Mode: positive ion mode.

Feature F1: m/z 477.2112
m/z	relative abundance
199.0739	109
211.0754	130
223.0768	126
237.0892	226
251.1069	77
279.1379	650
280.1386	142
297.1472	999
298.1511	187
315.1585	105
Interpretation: Ion C25H33O9+, likely [M+H]+ of C25H32O9; structure open. Estimated probability 0.97. RT = 190 s.
Peak formulas, by exact mass: 199.0739 C13H11O2+; 211.0754 C14H11O2+; 251.1069 C17H15O2+; 279.1379 C19H19O2+ loss of C6H14O7; 297.1472 C19H21O3+ loss of C6H12O6; 315.1585 C19H23O4+ loss of C6H10O5

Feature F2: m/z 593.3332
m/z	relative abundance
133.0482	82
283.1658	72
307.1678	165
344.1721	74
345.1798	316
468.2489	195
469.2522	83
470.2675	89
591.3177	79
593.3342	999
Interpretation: Ion C33H45N4O6+, likely [M+H]+ of C33H44N4O6; structure open. Estimated probability 0.96. RT = 207 s.
Peak formulas, by exact mass: 283.1658 C14H23N2O4+; 307.1678 C21H23O2+; 344.1721 C19H24N2O4+•; 345.1798 C19H25N2O4+; 468.2489 C26H34N3O5+ loss of C7H11NO; 470.2675 C31H36NO3+ loss of C2H9N3O3; 593.3342 C33H45N4O6+ (precursor)
Chance of each structure for C33H44N4O6 [M+H]+: Urobilinogen, CCC1=C(C)C(Cc2[nH]c(Cc3[nH]c(CC4NC(=O)C(C)=C4CC)c(C)c3CCC(=O)O)c(CCC(=O)O)c2C)NC1=O: 39%; something else: 61%

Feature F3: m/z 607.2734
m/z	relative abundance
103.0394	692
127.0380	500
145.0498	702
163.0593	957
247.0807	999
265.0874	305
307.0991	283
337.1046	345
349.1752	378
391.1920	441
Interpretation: Ion C31H43O12+, likely [M+H]+ of C31H42O12; structure open. Estimated probability 0.90. RT = 223 s.
Peak formulas, by exact mass: 103.0394 C4H7O3+; 127.0380 C6H7O3+; 145.0498 C6H9O4+; 163.0593 C6H11O5+; 247.0807 C10H15O7+

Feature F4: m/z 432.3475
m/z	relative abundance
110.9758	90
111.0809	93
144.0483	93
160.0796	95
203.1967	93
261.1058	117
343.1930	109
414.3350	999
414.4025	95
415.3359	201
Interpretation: The ion is C27H46NO3+. Estimated probability 0.96. RT = 231 s.
Peak formulas, by exact mass: 111.0809 C7H11O+; 414.3350 C27H44NO2+ loss of H2O

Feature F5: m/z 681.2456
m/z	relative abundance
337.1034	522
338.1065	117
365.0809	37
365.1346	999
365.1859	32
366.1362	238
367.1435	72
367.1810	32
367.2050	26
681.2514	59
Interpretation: Unassigned. RT = 232 s

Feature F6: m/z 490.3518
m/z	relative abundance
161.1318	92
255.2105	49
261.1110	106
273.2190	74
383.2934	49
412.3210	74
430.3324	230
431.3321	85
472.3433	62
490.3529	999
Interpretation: The ion is C29H48NO5+. Estimated probability 0.95. RT = 240 s.
Peak formulas, by exact mass: 161.1318 C12H17+; 255.2105 C19H27+; 261.1110 C15H17O4+; 383.2934 C26H39O2+ loss of C3H9NO3; 412.3210 C27H42NO2+ loss of C2H6O3; 430.3324 C27H44NO3+ loss of C2H4O2; 472.3433 C29H46NO4+ loss of H2O; 490.3529 C29H48NO5+ (precursor)

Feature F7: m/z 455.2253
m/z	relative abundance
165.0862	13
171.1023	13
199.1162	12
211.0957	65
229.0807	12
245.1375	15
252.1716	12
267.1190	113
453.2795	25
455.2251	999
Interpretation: Best ion formula, uncertain: C21H36NaO9+. RT = 248 s.
Peak formulas, by exact mass: 171.1023 C9H15O3+; 211.0957 C11H15O4+; 245.1375 C12H21O5+; 252.1716 C15H24O3+•; 267.1190 C12H20NaO5+ loss of C9H16O4; 455.2251 C21H36NaO9+ (precursor)

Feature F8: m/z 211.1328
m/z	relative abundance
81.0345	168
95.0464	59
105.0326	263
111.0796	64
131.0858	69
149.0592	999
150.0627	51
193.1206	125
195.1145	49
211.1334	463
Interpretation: The ion is C12H19O3+. Estimated probability 0.99. RT = 259 s.
Peak formulas, by exact mass: 105.0326 C7H5O+ loss of C5H14O2; 111.0796 C7H11O+ loss of C5H8O2; 131.0858 C10H11+ loss of C2H8O3; 149.0592 C9H9O2+ loss of C3H10O; 211.1334 C12H19O3+ (precursor)
Chance of each structure: CC(C)CCOC(=O)CCc1ccco1 as [M+H]+: 6%; CC(C)(O)C=CC1=CC(O)C(C)(O)CC1O as [M+H-H2O]+: 4%; 4,7-dihydroxytrinoreremophil-9-en-8-one, CC1(O)CCCC2=CC(=O)C(O)CC21C as [M+H]+: 4%; something else: 86%

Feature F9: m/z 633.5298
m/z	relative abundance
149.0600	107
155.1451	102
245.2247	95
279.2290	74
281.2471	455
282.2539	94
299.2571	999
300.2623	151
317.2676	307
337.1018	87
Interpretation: The ion is C36H73O8+. Likely class: Fatty Acyls. Estimated probability 1.00. RT = 328 s.
Peak formulas, by exact mass: 149.0600 C9H9O2+; 245.2247 C18H29+; 281.2471 C18H33O2+; 299.2571 C18H35O3+; 317.2676 C18H37O4+

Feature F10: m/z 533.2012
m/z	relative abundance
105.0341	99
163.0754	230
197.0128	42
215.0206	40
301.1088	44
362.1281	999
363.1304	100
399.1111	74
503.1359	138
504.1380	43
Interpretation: No annotation. RT = 360 s

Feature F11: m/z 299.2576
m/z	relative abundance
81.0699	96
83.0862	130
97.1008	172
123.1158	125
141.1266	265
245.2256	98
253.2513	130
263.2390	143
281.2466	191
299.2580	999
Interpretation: The ion is C18H35O3+. Estimated probability 1.00. RT = 393 s.
Peak formulas, by exact mass: 81.0699 C6H9+; 83.0862 C6H11+; 97.1008 C7H13+; 123.1158 C9H15+ loss of C9H20O3; 141.1266 C9H17O+ loss of C9H18O2; 245.2256 C18H29+ loss of 3 H2O; 253.2513 C17H33O+ loss of CH2O2; 281.2466 C18H33O2+ loss of H2O; 299.2580 C18H35O3+ (precursor)

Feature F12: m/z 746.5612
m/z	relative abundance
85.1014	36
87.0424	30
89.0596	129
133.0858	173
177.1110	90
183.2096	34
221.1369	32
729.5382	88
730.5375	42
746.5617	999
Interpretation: Ion C37H80NO13+, likely [M+NH4]+ of C37H76O13; structure open. Estimated probability 0.93. RT = 396 s.
Peak formulas, by exact mass: 85.1014 C6H13+; 89.0596 C4H9O2+; 133.0858 C6H13O3+; 177.1110 C8H17O4+; 183.2096 C13H27+; 221.1369 C10H21O5+; 729.5382 C37H77O13+ loss of NH3; 746.5617 C37H80NO13+ (precursor)
Chance of each structure for C37H76O13 [M+NH4]+: CCCCCCCCCCCCCOCCOCCOCCOCCOCCOCCOCCOCCOCCOCCOCCOCCO: 34%; CC(C)CCCCCCCCCCOCCOCCOCCOCCOCCOCCOCCOCCOCCOCCOCCOCCO: 6%; something else: 60%

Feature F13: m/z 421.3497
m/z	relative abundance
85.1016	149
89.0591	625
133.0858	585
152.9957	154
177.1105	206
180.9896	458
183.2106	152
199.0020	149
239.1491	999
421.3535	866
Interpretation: The ion is C23H49O6+. Likely class: Organooxygen compounds. Possibly formed in the source. Estimated probability 0.93. RT = 404 s.
Peak formulas, by exact mass: 85.1016 C6H13+; 183.2106 C13H27+; 239.1491 C10H23O6+ loss of C13H26; 421.3535 C23H49O6+ (precursor)

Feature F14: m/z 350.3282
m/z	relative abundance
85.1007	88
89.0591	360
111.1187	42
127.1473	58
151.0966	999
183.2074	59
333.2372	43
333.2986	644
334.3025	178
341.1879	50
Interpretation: Ion C19H44NO4+, likely [M+NH4]+ of C19H40O4; structure open. Likely class: Organooxygen compounds. Estimated probability 0.94. RT = 411 s.
Peak formulas, by exact mass: 85.1007 C6H13+; 127.1473 C9H19+; 151.0966 C6H15O4+ loss of C13H29N; 333.2986 C19H41O4+ loss of NH3
Chance of each structure for C19H40O4 [M+NH4]+: 2-[2-(2-tridecoxyethoxy)ethoxy]ethanol, CCCCCCCCCCCCCOCCOCCOCCO: 50%; something else: 50%

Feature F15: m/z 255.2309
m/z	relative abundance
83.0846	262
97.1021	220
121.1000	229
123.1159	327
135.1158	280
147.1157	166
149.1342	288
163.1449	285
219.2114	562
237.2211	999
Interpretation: The ion is C16H31O2+. Estimated probability 0.99. RT = 423 s.
Peak formulas, by exact mass: 83.0846 C6H11+ loss of C10H20O2; 123.1159 C9H15+ loss of C7H16O2; 135.1158 C10H15+ loss of C6H16O2; 219.2114 C16H27+ loss of 2 H2O; 237.2211 C16H29O+ loss of H2O

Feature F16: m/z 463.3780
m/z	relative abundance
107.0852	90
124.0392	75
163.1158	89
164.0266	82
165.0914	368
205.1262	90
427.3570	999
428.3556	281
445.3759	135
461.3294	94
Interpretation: The ion is C29H51O4+. Estimated probability 0.93. RT = 444 s.
Peak formulas, by exact mass: 107.0852 C8H11+; 165.0914 C10H13O2+; 427.3570 C29H47O2+ loss of 2 H2O

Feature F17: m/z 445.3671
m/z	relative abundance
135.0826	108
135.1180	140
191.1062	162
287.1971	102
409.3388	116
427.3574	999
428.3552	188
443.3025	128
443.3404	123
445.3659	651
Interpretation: The ion is C29H49O3+. Estimated probability 0.99. RT = 448 s.
Peak formulas, by exact mass: 191.1062 C12H15O2+; 427.3574 C29H47O2+ loss of H2O; 445.3659 C29H49O3+ (precursor)

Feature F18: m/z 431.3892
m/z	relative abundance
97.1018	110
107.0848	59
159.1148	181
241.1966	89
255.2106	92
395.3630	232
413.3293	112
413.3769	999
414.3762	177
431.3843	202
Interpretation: The ion is C29H51O2+. Estimated probability 0.92. RT = 470 s.
Peak formulas, by exact mass: 97.1018 C7H13+; 107.0848 C8H11+; 413.3769 C29H49O+ loss of H2O; 431.3843 C29H51O2+ (precursor)

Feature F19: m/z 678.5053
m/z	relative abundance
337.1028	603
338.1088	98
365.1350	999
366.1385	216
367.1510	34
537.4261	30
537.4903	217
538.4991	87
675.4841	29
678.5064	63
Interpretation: The ion is C36H73NO8P+. Likely class: Glycerophospholipids. Estimated probability 1.00. RT = 510 s.
Peak formulas, by exact mass: 337.1028 C13H22O8P+; 365.1350 C15H26O8P+; 678.5064 C36H73NO8P+ (precursor)

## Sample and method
Sample origin: Homo sapiens
Mass spectrometer: maXis
Material: feces
Title: Danone fermentation study
